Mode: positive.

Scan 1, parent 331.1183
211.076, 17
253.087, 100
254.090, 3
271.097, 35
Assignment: Ion C18H19O6+, likely [M+H]+ of C18H18O6; structure open. RT = 15.2 min.
Fragment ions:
  271.097 C16H15O4+ (C2H4O2 lost)
  253.087 C16H13O3+ (C2H6O3 lost)
  211.076 C14H11O2+
Chance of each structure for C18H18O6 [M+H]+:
  30% O=C(O)CCc1ccc(O)c(-c2cc(CCC(=O)O)ccc2O)c1
  22% O=C(O)CCc1ccc(Oc2cc(CCC(=O)O)ccc2O)cc1
  48% none of these

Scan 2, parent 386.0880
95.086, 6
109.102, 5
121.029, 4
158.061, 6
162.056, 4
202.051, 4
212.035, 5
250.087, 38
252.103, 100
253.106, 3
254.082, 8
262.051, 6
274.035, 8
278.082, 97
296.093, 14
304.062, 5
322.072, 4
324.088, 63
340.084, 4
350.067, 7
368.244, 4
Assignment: Ion formula C19H16NO8+; adduct and structure open. RT = 15.5 min.
Fragment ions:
  350.067 C19H12NO6+ (2 H2O lost)
  324.088 C18H14NO5+ (CH2O3 lost)
  322.072 C18H12NO5+ (CH2O2 + H2O lost)
  304.062 C18H10NO4+ (CH6O4 lost)
  296.093 C17H14NO4+ (C2H2O4 lost)
  278.082 C17H12NO3+
  274.035 C13H8NO6+
  254.082 C15H12NO3+
  252.103 C16H14NO2+
  250.087 C16H12NO2+
  158.061 C10H8NO+
  121.029 C7H5O2+

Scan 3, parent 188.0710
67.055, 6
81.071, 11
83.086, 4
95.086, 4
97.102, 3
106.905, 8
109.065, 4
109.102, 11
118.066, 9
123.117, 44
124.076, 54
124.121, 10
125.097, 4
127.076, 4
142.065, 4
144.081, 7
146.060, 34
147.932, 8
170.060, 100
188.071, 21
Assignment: Ion formula C11H10NO2+; adduct and structure open. RT = 15.3 min.
Fragment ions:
  188.071 C11H10NO2+ precursor
  170.060 C11H8NO+ (H2O lost)
  146.060 C9H8NO+ (C2H2O lost)
  144.081 C10H10N+ (CO2 lost)
  118.066 C8H8N+ (C3H2O2 lost)
  67.055 C5H7+

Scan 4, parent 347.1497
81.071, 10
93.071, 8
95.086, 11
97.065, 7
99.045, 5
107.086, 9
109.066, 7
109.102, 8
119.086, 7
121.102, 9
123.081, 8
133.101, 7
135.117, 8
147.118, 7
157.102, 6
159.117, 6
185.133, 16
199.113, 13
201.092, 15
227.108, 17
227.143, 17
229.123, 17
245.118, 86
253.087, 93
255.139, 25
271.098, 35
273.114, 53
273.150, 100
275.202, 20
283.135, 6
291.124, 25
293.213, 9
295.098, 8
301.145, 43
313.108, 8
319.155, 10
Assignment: Ion formula C19H23O6+; adduct and structure open. RT = 15.3 min.
Fragment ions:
  319.155 C18H23O5+ (CO lost)
  313.108 C18H17O5+ (CH6O lost)
  301.145 C18H21O4+ (CH2O2 lost)
  295.098 C18H15O4+ (CH8O2 lost)
  291.124 C16H19O5+ (C3H4O lost)
  283.135 C18H19O3+ (CH2O2 + H2O lost)
  273.150 C17H21O3+ (C2H2O3 lost)
  273.114 C16H17O4+ (C3H6O2 lost)
  271.098 C16H15O4+ (C3H8O2 lost)
  255.139 C17H19O2+ (C2H4O4 lost)
  253.087 C16H13O3+ (C3H10O3 lost)
  245.118 C15H17O3+
  229.123 C15H17O2+
  227.143 C16H19O+
  227.108 C15H15O2+
  201.092 C13H13O2+
  199.113 C14H15O+
  185.133 C14H17+
  159.117 C12H15+
  157.102 C12H13+
  147.118 C11H15+
  135.117 C10H15+
  133.101 C10H13+
  123.081 C8H11O+
  121.102 C9H13+
  119.086 C9H11+
  109.102 C8H13+
  109.066 C7H9O+
  107.086 C8H11+
  99.045 C5H7O2+
  97.065 C6H9O+
  95.086 C7H11+
  93.071 C7H9+
  81.071 C6H9+

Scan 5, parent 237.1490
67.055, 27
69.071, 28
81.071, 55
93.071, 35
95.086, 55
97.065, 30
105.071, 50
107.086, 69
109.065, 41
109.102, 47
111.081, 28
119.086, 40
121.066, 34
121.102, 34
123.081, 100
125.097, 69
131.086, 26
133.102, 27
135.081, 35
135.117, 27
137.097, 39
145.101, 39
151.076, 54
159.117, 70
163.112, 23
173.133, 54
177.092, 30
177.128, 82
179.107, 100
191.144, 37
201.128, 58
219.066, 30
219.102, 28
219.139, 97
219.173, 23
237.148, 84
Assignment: Not annotated. RT = 15.1 min

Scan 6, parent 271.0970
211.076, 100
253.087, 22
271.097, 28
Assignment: Ion formula C16H15O4+; adduct and structure open. RT = 15.3 min.
Fragment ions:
  271.097 C16H15O4+ precursor
  253.087 C16H13O3+ (H2O lost)
  211.076 C14H11O2+ (C2H4O2 lost)

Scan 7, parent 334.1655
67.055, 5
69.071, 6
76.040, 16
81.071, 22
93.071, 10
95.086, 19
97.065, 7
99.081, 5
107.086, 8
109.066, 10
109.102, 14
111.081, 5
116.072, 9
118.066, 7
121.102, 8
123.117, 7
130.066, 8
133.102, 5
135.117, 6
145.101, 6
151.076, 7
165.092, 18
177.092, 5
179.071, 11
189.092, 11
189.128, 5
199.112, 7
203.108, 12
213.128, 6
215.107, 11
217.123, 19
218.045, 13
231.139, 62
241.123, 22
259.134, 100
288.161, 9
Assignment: Ion C18H24NO5+, likely [M+H]+ of C18H23NO5; structure open. RT = 15.2 min.
Fragment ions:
  288.161 C17H22NO3+ (CH2O2 lost)
  259.134 C16H19O3+ (C2H5NO2 lost)
  241.123 C16H17O2+ (C2H7NO3 lost)
  231.139 C15H19O2+
  218.045 C11H8NO4+
  217.123 C14H17O2+
  215.107 C14H15O2+
  213.128 C15H17O+
  203.108 C13H15O2+
  199.112 C14H15O+
  189.128 C13H17O+
  189.092 C12H13O2+
  179.071 C10H11O3+
  177.092 C11H13O2+
  165.092 C10H13O2+
  151.076 C9H11O2+
  145.101 C11H13+
  135.117 C10H15+
  133.102 C10H13+
  130.066 C9H8N+
  123.117 C9H15+
  121.102 C9H13+
  118.066 C8H8N+
  116.072 C5H10NO2+
  111.081 C7H11O+
  109.102 C8H13+
  109.066 C7H9O+
  107.086 C8H11+
  99.081 C6H11O+
  97.065 C6H9O+
  95.086 C7H11+
  93.071 C7H9+
  81.071 C6H9+
  76.040 C2H6NO2+
  69.071 C5H9+
  67.055 C5H7+

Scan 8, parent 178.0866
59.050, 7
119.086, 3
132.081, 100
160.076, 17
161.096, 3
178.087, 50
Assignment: Ion C10H12NO2+, likely [M+H]+ of C10H11NO2; structure open. RT = 15.1 min.
Fragment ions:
  178.087 C10H12NO2+ precursor
  160.076 C10H10NO+ (H2O lost)
  132.081 C9H10N+ (CH2O2 lost)
  59.050 C3H7O+
Chance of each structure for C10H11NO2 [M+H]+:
  11% 1,2,3,4-Tetrahydroisoquinoline-3-carboxylic acid, O=C(O)C1Cc2ccccc2CN1
  3% O=C(O)C1NCCc2ccccc21
  86% none of these

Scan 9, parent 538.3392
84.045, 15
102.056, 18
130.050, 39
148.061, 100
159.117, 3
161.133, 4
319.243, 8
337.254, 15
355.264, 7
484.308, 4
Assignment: Ion C29H48NO8+, likely [M+H]+ of C29H47NO8; structure open. RT = 15.4 min.
Fragment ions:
  355.264 C24H35O2+
  148.061 C5H10NO4+
  130.050 C5H8NO3+
  102.056 C4H8NO2+
  84.045 C4H6NO+

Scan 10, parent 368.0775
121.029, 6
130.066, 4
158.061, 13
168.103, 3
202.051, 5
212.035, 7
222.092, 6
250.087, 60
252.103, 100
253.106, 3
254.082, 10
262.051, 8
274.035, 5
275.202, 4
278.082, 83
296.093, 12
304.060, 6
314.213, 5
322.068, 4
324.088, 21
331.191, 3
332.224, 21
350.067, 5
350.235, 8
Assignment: Ion formula C19H14NO7+; adduct and structure open. RT = 15.5 min.
Fragment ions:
  350.067 C19H12NO6+ (H2O lost)
  324.088 C18H14NO5+ (CO2 lost)
  296.093 C17H14NO4+ (C2O3 lost)
  278.082 C17H12NO3+ (C2H2O4 lost)
  274.035 C13H8NO6+ (C6H6O lost)
  254.082 C15H12NO3+
  252.103 C16H14NO2+
  250.087 C16H12NO2+
  222.092 C15H12NO+
  202.051 C11H8NO3+
  158.061 C10H8NO+
  121.029 C7H5O2+

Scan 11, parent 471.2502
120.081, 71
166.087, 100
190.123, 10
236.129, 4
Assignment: Ion formula C26H35N2O6+; adduct and structure open. RT = 15.2 min.
Fragment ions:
  236.129 C13H18NO3+
  190.123 C12H16NO+
  166.087 C9H12NO2+
  120.081 C8H10N+
Chance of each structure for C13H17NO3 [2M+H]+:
  30% Phe-C4:0, CCCC(=O)NC(Cc1ccccc1)C(=O)O
  19% 2-(2-methylpropanoylamino)-3-phenylpropanoic acid, CC(C)C(=O)NC(Cc1ccccc1)C(=O)O
  51% none of these

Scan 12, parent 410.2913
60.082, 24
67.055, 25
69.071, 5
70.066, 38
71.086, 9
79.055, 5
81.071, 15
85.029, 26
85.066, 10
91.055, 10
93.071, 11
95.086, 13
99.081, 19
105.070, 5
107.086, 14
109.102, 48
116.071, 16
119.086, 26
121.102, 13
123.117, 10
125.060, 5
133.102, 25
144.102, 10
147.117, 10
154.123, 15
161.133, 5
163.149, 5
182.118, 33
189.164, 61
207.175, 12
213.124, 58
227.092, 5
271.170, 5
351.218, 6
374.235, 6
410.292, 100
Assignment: [M+H]+ of CAR 16:3;O, C23H39NO5 (rule-based lipid annotation). The places of the oxygens and of any double bond are not determined. RT = 15.5 min.
Fragment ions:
  410.292 C23H40NO5+ precursor
  351.218 C20H31O5+ (C3H9N lost)
  227.092 C11H15O5+
  207.175 C14H23O+
  189.164 C14H21+
  182.118 C10H16NO2+
  163.149 C12H19+
  161.133 C12H17+
  154.123 C9H16NO+
  147.117 C11H15+
  144.102 C7H14NO2+
  133.102 C10H13+
  125.060 C7H9O2+
  123.117 C9H15+
  121.102 C9H13+
  119.086 C9H11+
  116.071 C5H10NO2+
  109.102 C8H13+
  107.086 C8H11+
  105.070 C8H9+
  99.081 C6H11O+
  95.086 C7H11+
  93.071 C7H9+
  91.055 C7H7+
  85.066 C5H9O+
  85.029 C4H5O2+
  81.071 C6H9+
  79.055 C6H7+
  71.086 C5H11+
  70.066 C4H8N+
  69.071 C5H9+
  67.055 C5H7+
  60.082 C3H10N+

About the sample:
Sample origin: Mus musculus
Instrument: Q-Exactive
Preparation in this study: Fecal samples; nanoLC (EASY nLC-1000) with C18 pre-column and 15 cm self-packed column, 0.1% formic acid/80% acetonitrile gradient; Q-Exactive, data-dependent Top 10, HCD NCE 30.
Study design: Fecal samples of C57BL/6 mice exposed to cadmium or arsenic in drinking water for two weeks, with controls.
Medium: drinking water
Material: feces
Time: 2 weeks exposure
Method: nanoLC Q-Exactive positive DDA
Strain: C57BL/6
Title: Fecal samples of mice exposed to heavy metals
